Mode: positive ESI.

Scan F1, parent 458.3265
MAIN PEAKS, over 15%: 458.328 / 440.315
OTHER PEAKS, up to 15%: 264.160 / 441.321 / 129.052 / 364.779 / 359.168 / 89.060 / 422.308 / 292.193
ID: Composition C28H44NO4+; not identified further. (p = 0.97). It comes off at 499 s.
Peaks:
- 264.160 C15H22NO3+
- 440.315 C28H42NO3+
- 458.328 precursor

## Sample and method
Sample origin: Bathymodiolus azoricus
Mass spectrometer: Q Exactive
Preparation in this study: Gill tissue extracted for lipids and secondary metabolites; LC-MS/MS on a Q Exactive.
Material: gill tissue
Data set: Bathymodiolus comp
Tags: metabolomics
